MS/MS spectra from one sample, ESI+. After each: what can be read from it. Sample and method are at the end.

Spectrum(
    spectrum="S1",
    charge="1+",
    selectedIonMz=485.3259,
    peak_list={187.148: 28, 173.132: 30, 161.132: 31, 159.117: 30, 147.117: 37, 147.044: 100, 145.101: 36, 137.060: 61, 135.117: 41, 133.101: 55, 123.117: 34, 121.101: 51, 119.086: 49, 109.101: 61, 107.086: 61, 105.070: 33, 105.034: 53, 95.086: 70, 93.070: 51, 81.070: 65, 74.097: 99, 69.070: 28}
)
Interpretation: Composition C30H45O5+; not identified further. Elutes at 7.6 min.
Fragment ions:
69.070 = C5H9+
81.070 = C6H9+
93.070 = C7H9+
95.086 = C7H11+
105.034 = C7H5O+
105.070 = C8H9+
107.086 = C8H11+
109.101 = C8H13+
119.086 = C9H11+
137.060 = C8H9O2+
147.044 = C9H7O2+
161.132 = C12H17+
187.148 = C14H19+

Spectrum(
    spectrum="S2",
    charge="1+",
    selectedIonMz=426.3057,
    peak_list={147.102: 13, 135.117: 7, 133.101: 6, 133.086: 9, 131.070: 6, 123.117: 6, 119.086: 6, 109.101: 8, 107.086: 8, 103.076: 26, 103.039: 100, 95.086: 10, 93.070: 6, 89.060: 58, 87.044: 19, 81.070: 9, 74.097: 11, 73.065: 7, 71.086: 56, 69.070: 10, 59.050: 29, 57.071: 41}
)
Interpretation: C20H44NO8+; most likely C20H40O8 as [M+NH4]+. No structure assigned. Elutes at 7.7 min.
Ranked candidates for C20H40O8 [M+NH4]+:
0.44 CCCCCCCCOCCOCCOCCOCCOCCOCC(=O)O
0.56 none of these
Fragment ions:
57.071 = C4H9+
59.050 = C3H7O+
69.070 = C5H9+
71.086 = C5H11+
73.065 = C4H9O+
81.070 = C6H9+
87.044 = C4H7O2+
89.060 = C4H9O2+
93.070 = C7H9+
95.086 = C7H11+
103.039 = C4H7O3+
103.076 = C5H11O2+
107.086 = C8H11+
109.101 = C8H13+
119.086 = C9H11+
131.070 = C6H11O3+
147.102 = C7H15O3+

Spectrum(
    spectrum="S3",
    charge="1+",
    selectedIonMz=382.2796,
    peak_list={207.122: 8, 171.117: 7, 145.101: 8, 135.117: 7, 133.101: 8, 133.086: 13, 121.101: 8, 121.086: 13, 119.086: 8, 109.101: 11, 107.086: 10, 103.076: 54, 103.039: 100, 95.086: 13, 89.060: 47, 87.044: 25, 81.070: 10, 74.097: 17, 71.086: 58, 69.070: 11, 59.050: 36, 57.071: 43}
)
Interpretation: C18H40NO7+; most likely C18H36O7 as [M+NH4]+. No structure assigned. Elutes at 7.7 min.
Ranked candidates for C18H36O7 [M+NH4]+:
0.49 2-[2-[2-[2-(2-octoxyethoxy)ethoxy]ethoxy]ethoxy]acetic acid, CCCCCCCCOCCOCCOCCOCCOCC(=O)O
0.16 CCCCOCCOCCOCCOCCOCC(=O)OC(C)(C)C
0.35 none of these
Fragment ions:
57.071 = C4H9+
59.050 = C3H7O+
69.070 = C5H9+
71.086 = C5H11+
81.070 = C6H9+
87.044 = C4H7O2+
89.060 = C4H9O2+
95.086 = C7H11+
103.039 = C4H7O3+
103.076 = C5H11O2+
107.086 = C8H11+
109.101 = C8H13+
119.086 = C9H11+
207.122 = C9H19O5+

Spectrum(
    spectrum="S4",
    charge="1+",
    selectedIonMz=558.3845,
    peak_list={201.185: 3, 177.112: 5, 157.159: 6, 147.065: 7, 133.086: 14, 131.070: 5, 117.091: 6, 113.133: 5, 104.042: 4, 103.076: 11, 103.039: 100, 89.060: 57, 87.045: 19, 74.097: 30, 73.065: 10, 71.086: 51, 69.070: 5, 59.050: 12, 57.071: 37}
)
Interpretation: Composition C26H56NO11+; not identified further. Elutes at 7.7 min.
Fragment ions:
57.071 = C4H9+
59.050 = C3H7O+
69.070 = C5H9+
71.086 = C5H11+
73.065 = C4H9O+
87.045 = C4H7O2+
89.060 = C4H9O2+
103.039 = C4H7O3+
103.076 = C5H11O2+
113.133 = C8H17+
117.091 = C6H13O2+
131.070 = C6H11O3+
147.065 = C6H11O4+
157.159 = C10H21O+
177.112 = C8H17O4+

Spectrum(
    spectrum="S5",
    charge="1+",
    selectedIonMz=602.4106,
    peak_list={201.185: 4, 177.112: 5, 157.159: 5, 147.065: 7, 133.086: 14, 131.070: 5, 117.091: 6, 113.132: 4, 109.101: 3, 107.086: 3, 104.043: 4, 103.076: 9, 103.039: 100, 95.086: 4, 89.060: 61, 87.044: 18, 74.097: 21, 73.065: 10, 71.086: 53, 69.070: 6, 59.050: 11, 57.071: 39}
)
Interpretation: Composition C28H60NO12+; not identified further. Class: Carboxylic acids and derivatives. Elutes at 7.7 min.
Fragment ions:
57.071 = C4H9+
59.050 = C3H7O+
69.070 = C5H9+
71.086 = C5H11+
73.065 = C4H9O+
87.044 = C4H7O2+
89.060 = C4H9O2+
103.039 = C4H7O3+
103.076 = C5H11O2+
117.091 = C6H13O2+
131.070 = C6H11O3+
147.065 = C6H11O4+
157.159 = C10H21O+
177.112 = C8H17O4+

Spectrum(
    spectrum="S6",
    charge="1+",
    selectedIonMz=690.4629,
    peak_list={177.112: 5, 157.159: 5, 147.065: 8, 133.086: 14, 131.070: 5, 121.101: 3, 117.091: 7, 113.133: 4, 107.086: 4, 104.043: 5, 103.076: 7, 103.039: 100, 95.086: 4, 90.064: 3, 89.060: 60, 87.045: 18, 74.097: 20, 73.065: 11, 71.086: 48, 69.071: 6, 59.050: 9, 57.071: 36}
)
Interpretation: Composition C32H68NO14+; not identified further. Class: Carboxylic acids and derivatives. Elutes at 7.7 min.
Fragment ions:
57.071 = C4H9+
59.050 = C3H7O+
69.071 = C5H9+
71.086 = C5H11+
73.065 = C4H9O+
87.045 = C4H7O2+
89.060 = C4H9O2+
103.039 = C4H7O3+
103.076 = C5H11O2+
113.133 = C8H17+
117.091 = C6H13O2+
131.070 = C6H11O3+
147.065 = C6H11O4+
157.159 = C10H21O+
177.112 = C8H17O4+

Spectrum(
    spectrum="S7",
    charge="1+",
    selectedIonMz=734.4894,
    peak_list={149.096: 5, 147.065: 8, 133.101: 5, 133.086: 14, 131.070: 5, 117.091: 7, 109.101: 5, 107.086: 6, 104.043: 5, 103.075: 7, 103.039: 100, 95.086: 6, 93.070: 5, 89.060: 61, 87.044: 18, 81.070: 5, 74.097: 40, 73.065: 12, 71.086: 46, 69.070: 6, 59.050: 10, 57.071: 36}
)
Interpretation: Composition C34H72NO15+; not identified further. Elutes at 7.7 min.
Fragment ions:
57.071 = C4H9+
59.050 = C3H7O+
69.070 = C5H9+
71.086 = C5H11+
73.065 = C4H9O+
81.070 = C6H9+
87.044 = C4H7O2+
89.060 = C4H9O2+
93.070 = C7H9+
95.086 = C7H11+
103.039 = C4H7O3+
103.075 = C5H11O2+
107.086 = C8H11+
109.101 = C8H13+
117.091 = C6H13O2+
131.070 = C6H11O3+
147.065 = C6H11O4+

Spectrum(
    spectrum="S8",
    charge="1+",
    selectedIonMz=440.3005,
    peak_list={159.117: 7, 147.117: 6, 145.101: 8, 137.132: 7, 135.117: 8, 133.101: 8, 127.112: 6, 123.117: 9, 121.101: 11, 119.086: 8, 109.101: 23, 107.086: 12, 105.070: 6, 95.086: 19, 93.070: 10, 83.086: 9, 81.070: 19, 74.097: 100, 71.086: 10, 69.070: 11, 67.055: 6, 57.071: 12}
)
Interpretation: Composition C24H42NO6+; not identified further. Elutes at 7.8 min.
Fragment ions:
57.071 = C4H9+
67.055 = C5H7+
69.070 = C5H9+
71.086 = C5H11+
81.070 = C6H9+
83.086 = C6H11+
93.070 = C7H9+
95.086 = C7H11+
105.070 = C8H9+
107.086 = C8H11+
109.101 = C8H13+
119.086 = C9H11+
127.112 = C8H15O+
137.132 = C10H17+

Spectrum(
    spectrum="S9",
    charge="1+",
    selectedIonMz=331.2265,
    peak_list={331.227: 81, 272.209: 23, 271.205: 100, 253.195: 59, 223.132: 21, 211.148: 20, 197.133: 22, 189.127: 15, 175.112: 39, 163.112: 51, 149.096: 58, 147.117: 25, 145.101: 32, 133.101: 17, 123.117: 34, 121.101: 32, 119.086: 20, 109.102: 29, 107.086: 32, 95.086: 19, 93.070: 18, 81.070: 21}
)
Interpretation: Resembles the [M+H-H2O]+ spectrum of 7-hydroxy-1,4a-dimethyl-9-oxo-7-propan-2-yl-2,3,4,4b,5,6,10,10a-octahydrophenanthrene-1-carboxylic acid (CC(C)C1(O)C=C2C(=O)CC3C(C)(C(=O)O)CCCC3(C)C2CC1, m/z 317.2111); the precursor differs by +CH2. Ion formula C21H31O3+. Treat the relationship as a lead only. Elutes at 7.8 min.
Fragment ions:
81.070 = C6H9+
93.070 = C7H9+
95.086 = C7H11+
107.086 = C8H11+
109.102 = C8H13+
119.086 = C9H11+
163.112 = C11H15O+
175.112 = C12H15O+
189.127 = C13H17O+
197.133 = C15H17+
211.148 = C16H19+
253.195 = C19H25+ (C2H6O3 lost)
271.205 = C19H27O+ (C2H4O2 lost)
331.227 = C21H31O3+ precursor

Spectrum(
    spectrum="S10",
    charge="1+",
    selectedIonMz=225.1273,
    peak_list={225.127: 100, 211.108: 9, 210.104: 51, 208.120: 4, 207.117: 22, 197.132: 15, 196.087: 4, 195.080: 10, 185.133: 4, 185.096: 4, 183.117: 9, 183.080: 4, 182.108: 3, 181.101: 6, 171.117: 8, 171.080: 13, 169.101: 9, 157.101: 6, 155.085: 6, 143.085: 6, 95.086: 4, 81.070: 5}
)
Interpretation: Composition C16H17O+; not identified further. Elutes at 7.8 min.
Fragment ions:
81.070 = C6H9+
95.086 = C7H11+
143.085 = C11H11+ (C5H6O lost)
155.085 = C12H11+ (C4H6O lost)
169.101 = C13H13+ (C3H4O lost)
171.080 = C12H11O+ (C4H6 lost)
181.101 = C14H13+ (C2H4O lost)
183.080 = C13H11O+ (C3H6 lost)
183.117 = C14H15+ (C2H2O lost)
185.096 = C13H13O+ (C3H4 lost)
195.080 = C14H11O+ (C2H6 lost)
197.132 = C15H17+ (CO lost)
207.117 = C16H15+ (H2O lost)
210.104 = C15H14O+•
225.127 = C16H17O+ precursor

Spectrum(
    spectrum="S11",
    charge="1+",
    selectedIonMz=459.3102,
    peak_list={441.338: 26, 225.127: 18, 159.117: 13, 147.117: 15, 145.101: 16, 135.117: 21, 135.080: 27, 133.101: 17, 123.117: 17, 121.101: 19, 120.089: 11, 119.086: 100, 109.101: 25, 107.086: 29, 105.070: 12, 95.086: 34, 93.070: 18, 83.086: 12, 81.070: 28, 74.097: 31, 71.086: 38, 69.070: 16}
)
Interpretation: C28H43O5+; most likely C28H42O5 as [M+H]+. No structure assigned. Elutes at 7.8 min.
Fragment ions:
69.070 = C5H9+
71.086 = C5H11+
81.070 = C6H9+
83.086 = C6H11+
93.070 = C7H9+
95.086 = C7H11+
105.070 = C8H9+
107.086 = C8H11+
109.101 = C8H13+
119.086 = C9H11+
135.080 = C9H11O+
225.127 = C16H17O+

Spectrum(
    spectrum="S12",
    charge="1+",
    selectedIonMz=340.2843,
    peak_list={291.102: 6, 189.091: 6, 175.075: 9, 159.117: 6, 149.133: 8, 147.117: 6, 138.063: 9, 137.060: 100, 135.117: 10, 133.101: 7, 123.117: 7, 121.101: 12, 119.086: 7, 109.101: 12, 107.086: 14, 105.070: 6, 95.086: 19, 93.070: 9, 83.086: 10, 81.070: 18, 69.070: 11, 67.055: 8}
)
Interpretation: C20H38NO3+; most likely C20H34O3 as [M+NH4]+. No structure assigned. Elutes at 7.8 min.
Fragment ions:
67.055 = C5H7+
69.070 = C5H9+
81.070 = C6H9+
83.086 = C6H11+
93.070 = C7H9+
95.086 = C7H11+
105.070 = C8H9+
107.086 = C8H11+
109.101 = C8H13+
119.086 = C9H11+
137.060 = C8H9O2+
149.133 = C11H17+

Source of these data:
Source given for the study: environmental samples
MS platform: Q Exactive HF
Preparation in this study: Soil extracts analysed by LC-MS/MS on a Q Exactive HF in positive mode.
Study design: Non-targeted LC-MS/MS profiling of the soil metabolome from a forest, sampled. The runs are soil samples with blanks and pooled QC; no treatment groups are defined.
Material: forest soil
Method: positive mode LC-MS/MS, Q Exactive HF
Setting: forest
Project: Tuebingen Forest Soil Meta-Metabolome
Tags: Soil, Meta-Metabolome
Accession: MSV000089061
